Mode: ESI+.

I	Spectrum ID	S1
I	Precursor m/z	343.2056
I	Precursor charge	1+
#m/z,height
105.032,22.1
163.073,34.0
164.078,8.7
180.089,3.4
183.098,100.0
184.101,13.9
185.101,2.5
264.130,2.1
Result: Ion formula C16H32NaO6+; adduct and structure open. Estimated probability 0.97. RT = 1.4 min

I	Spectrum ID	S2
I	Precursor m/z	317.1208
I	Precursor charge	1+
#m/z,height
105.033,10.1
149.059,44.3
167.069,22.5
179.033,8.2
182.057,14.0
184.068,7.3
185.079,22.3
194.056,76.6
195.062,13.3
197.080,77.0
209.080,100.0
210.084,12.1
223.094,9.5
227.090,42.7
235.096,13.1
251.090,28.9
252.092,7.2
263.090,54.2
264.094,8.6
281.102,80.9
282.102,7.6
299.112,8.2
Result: Likely formula C14H20O8 ([M+H]+, ion C14H21O8+). Estimated probability 0.97. RT = 2.3 min

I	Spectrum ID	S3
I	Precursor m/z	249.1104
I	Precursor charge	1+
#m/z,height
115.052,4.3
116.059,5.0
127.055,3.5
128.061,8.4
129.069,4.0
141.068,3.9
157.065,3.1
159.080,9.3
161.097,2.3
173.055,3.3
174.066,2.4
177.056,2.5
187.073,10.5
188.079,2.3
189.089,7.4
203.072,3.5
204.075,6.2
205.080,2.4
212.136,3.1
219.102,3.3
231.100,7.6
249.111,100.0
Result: Ion formula C14H17O4+; adduct and structure open. Estimated probability 1.00. RT = 2.8 min

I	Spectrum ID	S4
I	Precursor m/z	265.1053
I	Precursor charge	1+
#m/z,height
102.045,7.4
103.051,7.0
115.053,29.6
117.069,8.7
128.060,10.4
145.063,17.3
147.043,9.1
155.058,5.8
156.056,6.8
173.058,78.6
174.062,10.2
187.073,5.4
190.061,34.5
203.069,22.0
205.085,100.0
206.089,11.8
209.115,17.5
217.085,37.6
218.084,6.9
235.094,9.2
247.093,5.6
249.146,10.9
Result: Ion formula C14H17O5+; adduct and structure open. Estimated probability 1.00. RT = 3.0 min

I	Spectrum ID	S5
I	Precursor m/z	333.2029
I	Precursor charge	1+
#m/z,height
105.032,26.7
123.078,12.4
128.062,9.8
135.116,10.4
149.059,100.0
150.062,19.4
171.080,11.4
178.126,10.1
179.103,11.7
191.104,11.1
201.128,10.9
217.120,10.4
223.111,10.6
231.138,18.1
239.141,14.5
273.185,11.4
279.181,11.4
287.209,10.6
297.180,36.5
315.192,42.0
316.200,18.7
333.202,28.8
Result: Ion formula C18H30NaO4+; adduct and structure open. Another ion of the same compound would help confirm this. Estimated probability 0.92. RT = 3.7 min

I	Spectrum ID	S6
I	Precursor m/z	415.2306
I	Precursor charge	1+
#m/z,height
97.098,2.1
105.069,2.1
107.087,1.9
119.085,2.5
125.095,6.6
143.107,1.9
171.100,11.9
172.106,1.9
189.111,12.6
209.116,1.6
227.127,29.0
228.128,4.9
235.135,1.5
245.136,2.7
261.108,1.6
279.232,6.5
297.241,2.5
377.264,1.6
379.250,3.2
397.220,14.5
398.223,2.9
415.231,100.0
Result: Ion formula C21H35O8+; adduct and structure open. Possibly formed in the source. Estimated probability 0.95. RT = 4.3 min

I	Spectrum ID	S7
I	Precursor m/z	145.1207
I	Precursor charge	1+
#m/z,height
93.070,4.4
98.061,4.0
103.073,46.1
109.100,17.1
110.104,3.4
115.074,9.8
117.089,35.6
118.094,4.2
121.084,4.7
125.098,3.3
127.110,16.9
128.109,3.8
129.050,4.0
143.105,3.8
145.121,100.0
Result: Likely formula C8H16O2 ([M+H]+, ion C8H17O2+). Estimated probability 0.98. RT = 4.3 min.
Ranked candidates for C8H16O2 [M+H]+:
- Valproic acid, CCCC(CCC)C(=O)O 19%
- octanoate, CCCCCCCC(=O)O 10%
- Methyl heptanoate, CCCCCCC(=O)OC 7%
- 2-Ethylhexanoic acid, CCCCC(CC)C(=O)O 5%
- 2-Methylheptanoic acid, CCCCCC(C)C(=O)O 5%
- other 54%

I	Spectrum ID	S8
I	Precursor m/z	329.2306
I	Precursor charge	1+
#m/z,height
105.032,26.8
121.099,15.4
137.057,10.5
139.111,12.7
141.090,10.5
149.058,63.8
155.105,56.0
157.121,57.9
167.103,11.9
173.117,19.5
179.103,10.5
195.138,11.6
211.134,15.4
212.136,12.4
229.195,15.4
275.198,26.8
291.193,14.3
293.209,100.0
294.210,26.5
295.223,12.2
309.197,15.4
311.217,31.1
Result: Ion formula C18H33O5+; adduct and structure open. Estimated probability 0.98. RT = 4.4 min

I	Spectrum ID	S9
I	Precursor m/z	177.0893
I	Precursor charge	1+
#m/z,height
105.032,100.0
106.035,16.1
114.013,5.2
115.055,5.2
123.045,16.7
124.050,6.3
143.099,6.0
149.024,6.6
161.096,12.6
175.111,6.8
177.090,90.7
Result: Ion formula C11H13O2+; adduct and structure open. Estimated probability 0.99. RT = 4.8 min

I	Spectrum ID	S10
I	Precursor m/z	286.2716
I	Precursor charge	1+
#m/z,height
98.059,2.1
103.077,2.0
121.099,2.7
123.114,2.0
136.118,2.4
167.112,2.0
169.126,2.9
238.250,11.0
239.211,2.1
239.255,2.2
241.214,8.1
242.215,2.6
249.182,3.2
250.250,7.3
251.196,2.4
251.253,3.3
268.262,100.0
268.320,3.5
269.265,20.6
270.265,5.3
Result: Likely formula C17H35NO2 ([M+H]+, ion C17H36NO2+). Estimated probability 0.94. RT = 5.1 min

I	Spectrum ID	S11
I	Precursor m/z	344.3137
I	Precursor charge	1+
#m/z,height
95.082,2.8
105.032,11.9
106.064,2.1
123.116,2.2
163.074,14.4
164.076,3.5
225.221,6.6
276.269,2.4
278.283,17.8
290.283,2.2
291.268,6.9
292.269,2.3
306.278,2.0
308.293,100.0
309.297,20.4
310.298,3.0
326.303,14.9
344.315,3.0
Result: Likely formula C20H41NO3 ([M+H]+, ion C20H42NO3+). Estimated probability 0.95. RT = 5.2 min

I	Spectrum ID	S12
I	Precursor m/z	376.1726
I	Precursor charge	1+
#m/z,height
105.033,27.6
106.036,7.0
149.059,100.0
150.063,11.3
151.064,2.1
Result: C20H22O6, seen as [M+NH4]+; assigned to Triethylene glycol dibenzoate, O=C(OCCOCCOCCOC(=O)c1ccccc1)c1ccccc1. Estimated probability 0.96. RT = 5.4 min.
Ranked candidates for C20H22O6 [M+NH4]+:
- Triethylene glycol dibenzoate, O=C(OCCOCCOCCOC(=O)c1ccccc1)c1ccccc1 96%
- other 4%

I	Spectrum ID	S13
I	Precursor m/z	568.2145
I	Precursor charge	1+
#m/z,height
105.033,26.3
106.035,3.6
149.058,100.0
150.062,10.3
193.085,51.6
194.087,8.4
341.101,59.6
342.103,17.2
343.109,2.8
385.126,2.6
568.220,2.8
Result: Likely formula C30H30O10 ([M+NH4]+, ion C30H34NO10+). Likely class: Benzene and substituted derivatives. Estimated probability 0.98. RT = 6.0 min.
Ranked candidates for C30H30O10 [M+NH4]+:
- O=C(OCCOCCOC(=O)c1ccccc1C(=O)OCCOCCOC(=O)c1ccccc1)c1ccccc1 (in silico) 15%
- O=C(OCCOCCOC(=O)c1ccc(C(=O)OCCOCCOC(=O)c2ccccc2)cc1)c1ccccc1 (in silico) 6%
- other 79%

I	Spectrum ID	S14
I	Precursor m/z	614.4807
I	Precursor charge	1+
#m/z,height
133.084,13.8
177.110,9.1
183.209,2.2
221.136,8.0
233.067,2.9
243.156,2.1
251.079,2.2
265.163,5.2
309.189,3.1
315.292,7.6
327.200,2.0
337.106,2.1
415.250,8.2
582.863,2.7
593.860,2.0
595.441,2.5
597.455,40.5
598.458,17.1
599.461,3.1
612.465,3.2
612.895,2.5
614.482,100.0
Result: Likely formula C31H64O10 ([M+NH4]+, ion C31H68NO10+). Likely class: Organooxygen compounds. Estimated probability 0.94. RT = 6.6 min.
Ranked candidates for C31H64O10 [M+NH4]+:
- CCCCCCCCCCCCCOCCOCCOCCOCCOCCOCCOCCOCCOCCO 30%
- CC(C)CCCCCCCCCCOCCOCCOCCOCCOCCOCCOCCOCCOCCO 7%
- CCCCCCCCCCC(C)COCCOCCOCCOCCOCCOCCOCCOCCOCCO 6%
- other 57%

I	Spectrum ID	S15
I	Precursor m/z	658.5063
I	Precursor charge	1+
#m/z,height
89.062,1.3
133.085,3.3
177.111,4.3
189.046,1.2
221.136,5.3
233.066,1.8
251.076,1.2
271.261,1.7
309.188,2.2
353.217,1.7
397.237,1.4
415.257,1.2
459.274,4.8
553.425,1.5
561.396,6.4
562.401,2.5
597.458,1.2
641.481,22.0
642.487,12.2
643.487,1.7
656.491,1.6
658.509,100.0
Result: Likely formula C33H68O11 ([M+NH4]+, ion C33H72NO11+). Estimated probability 0.93. RT = 6.6 min.
Ranked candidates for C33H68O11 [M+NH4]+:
- C13-Alcohol-10-ethoxylate, CCCCCCCCCCCCCOCCOCCOCCOCCOCCOCCOCCOCCOCCOCCO 41%
- CC(C)CCCCCCCCCCOCCOCCOCCOCCOCCOCCOCCOCCOCCOCCO 11%
- other 48%

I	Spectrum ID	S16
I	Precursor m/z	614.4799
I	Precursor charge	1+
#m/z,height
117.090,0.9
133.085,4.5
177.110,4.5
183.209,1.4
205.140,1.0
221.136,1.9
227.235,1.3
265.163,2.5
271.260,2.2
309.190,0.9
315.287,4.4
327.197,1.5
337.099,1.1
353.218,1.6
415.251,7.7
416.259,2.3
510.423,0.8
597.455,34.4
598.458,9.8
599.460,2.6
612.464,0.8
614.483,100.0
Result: Likely formula C31H64O10 ([M+NH4]+, ion C31H68NO10+). Estimated probability 0.97. RT = 6.6 min.
Ranked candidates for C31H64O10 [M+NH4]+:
- CCCCCCCCCCCCCOCCOCCOCCOCCOCCOCCOCCOCCOCCO 30%
- CC(C)CCCCCCCCCCOCCOCCOCCOCCOCCOCCOCCOCCOCCO 7%
- CCCCCCCCCCC(C)COCCOCCOCCOCCOCCOCCOCCOCCOCCO 5%
- other 58%

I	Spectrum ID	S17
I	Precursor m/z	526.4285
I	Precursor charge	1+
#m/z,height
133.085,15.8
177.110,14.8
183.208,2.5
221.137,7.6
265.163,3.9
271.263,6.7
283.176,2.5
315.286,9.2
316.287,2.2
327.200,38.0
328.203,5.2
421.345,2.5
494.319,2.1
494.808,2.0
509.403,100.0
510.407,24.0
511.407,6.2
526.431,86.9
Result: Likely formula C27H56O8 ([M+NH4]+, ion C27H60NO8+). Likely class: Organooxygen compounds. Estimated probability 0.96. RT = 6.6 min.
Ranked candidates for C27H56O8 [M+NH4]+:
- CC(C)CCCCCCCCCCOCCOCCOCCOCCOCCOCCOCCO 16%
- CCCCCCCCCCCCCOCCOCCOCCOCCOCCOCCOCCO 13%
- other 71%

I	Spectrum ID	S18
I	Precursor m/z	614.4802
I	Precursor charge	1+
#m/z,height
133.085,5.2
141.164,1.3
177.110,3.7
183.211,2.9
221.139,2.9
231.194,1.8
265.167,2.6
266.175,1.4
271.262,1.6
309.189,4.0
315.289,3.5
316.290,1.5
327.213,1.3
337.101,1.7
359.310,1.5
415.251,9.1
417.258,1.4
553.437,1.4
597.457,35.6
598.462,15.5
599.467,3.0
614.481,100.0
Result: Likely formula C31H64O10 ([M+NH4]+, ion C31H68NO10+). Estimated probability 0.95. RT = 6.6 min.
Ranked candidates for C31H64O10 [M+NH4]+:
- CCCCCCCCCCCCCOCCOCCOCCOCCOCCOCCOCCOCCOCCO 30%
- CC(C)CCCCCCCCCCOCCOCCOCCOCCOCCOCCOCCOCCOCCO 7%
- CCCCCCCCCCC(C)COCCOCCOCCOCCOCCOCCOCCOCCOCCO 5%
- other 58%

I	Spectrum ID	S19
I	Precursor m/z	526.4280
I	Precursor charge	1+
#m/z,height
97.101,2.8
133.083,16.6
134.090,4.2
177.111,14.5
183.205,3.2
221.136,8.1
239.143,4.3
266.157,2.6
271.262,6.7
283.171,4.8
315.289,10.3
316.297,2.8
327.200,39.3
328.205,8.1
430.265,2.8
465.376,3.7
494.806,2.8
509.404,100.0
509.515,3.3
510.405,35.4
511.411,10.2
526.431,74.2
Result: Likely formula C27H56O8 ([M+NH4]+, ion C27H60NO8+). Estimated probability 0.95. RT = 6.7 min.
Ranked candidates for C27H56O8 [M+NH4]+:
- CC(C)CCCCCCCCCCOCCOCCOCCOCCOCCOCCOCCO 16%
- CCCCCCCCCCCCCOCCOCCOCCOCCOCCOCCOCCO 13%
- other 71%

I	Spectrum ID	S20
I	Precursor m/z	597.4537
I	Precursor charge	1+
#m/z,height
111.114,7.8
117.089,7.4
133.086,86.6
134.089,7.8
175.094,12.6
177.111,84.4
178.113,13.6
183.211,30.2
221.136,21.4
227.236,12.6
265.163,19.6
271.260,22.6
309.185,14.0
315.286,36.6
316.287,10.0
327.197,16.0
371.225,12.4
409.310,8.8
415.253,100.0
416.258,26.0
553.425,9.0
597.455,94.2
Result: Likely formula C31H64O10 ([M+H]+, ion C31H65O10+). Likely class: Organooxygen compounds. Estimated probability 0.92. RT = 6.7 min.
Ranked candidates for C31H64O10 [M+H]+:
- CCCCCCCCCCCCCOCCOCCOCCOCCOCCOCCOCCOCCOCCO 16%
- CC(C)CCCCCCCCCCOCCOCCOCCOCCOCCOCCOCCOCCOCCO 5%
- other 79%

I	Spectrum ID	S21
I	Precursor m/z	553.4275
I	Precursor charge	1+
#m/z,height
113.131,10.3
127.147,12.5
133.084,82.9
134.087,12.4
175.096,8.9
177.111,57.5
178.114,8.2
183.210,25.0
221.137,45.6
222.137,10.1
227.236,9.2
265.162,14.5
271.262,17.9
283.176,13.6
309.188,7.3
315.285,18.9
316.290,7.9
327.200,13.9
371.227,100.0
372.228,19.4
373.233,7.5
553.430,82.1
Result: Likely formula C29H60O9 ([M+H]+, ion C29H61O9+). Estimated probability 0.94. RT = 6.8 min.
Ranked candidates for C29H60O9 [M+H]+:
- CCCCCCCCCCCCCOCCOCCOCCOCCOCCOCCOCCOCCO 36%
- CC(C)CCCCCCCCCCOCCOCCOCCOCCOCCOCCOCCOCCO 5%
- other 59%

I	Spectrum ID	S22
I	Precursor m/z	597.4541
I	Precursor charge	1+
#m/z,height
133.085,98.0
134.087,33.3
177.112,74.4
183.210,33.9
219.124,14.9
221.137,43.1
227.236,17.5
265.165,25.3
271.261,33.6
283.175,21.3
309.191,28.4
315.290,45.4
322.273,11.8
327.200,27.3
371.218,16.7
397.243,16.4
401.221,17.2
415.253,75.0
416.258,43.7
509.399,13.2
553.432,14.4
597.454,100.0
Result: Likely formula C31H64O10 ([M+H]+, ion C31H65O10+). Estimated probability 0.91. RT = 6.8 min.
Ranked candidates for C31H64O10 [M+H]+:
- CCCCCCCCCCCCCOCCOCCOCCOCCOCCOCCOCCOCCOCCO 16%
- CC(C)CCCCCCCCCCOCCOCCOCCOCCOCCOCCOCCOCCOCCO 5%
- other 79%

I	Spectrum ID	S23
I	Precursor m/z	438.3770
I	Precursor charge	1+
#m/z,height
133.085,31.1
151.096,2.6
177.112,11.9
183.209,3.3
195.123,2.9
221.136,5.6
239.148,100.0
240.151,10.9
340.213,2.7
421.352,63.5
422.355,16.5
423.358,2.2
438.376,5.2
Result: Likely formula C23H48O6 ([M+NH4]+, ion C23H52NO6+). Estimated probability 0.95. RT = 6.8 min.
Ranked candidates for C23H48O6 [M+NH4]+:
- 2-[2-[2-[2-(2-tridecoxyethoxy)ethoxy]ethoxy]ethoxy]ethanol, CCCCCCCCCCCCCOCCOCCOCCOCCOCCO 37%
- CCCCCCCCCCC(C)COCCOCCOCCOCCOCCO (in silico) 3%
- other 60%

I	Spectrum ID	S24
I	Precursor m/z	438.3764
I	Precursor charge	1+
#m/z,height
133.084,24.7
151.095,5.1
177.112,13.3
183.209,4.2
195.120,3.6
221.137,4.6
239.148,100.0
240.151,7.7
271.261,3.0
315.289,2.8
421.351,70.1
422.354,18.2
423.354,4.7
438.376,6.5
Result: Likely formula C23H48O6 ([M+NH4]+, ion C23H52NO6+). Estimated probability 0.95. RT = 6.8 min.
Ranked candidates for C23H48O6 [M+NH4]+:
- 2-[2-[2-[2-(2-tridecoxyethoxy)ethoxy]ethoxy]ethoxy]ethanol, CCCCCCCCCCCCCOCCOCCOCCOCCOCCO 37%
- CCCCCCCCCCC(C)COCCOCCOCCOCCOCCO (in silico) 3%
- other 60%

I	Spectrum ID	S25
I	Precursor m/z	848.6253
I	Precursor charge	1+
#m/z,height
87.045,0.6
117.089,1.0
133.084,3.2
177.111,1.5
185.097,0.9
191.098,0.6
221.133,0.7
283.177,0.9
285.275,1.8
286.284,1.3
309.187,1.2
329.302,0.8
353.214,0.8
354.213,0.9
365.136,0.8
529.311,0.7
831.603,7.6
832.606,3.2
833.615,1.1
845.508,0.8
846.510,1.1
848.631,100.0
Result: Likely formula C42H86O15 ([M+NH4]+, ion C42H90NO15+). Likely class: Organooxygen compounds. Estimated probability 0.91. RT = 7.2 min.
Ranked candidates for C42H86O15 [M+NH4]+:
- CCCCCCCCCCCCCCOCCOCCOCCOCCOCCOCCOCCOCCOCCOCCOCCOCCOCCOCCO 45%
- other 55%

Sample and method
Source: Homo sapiens
Acquired on: maXis
Material: skin swab
Project: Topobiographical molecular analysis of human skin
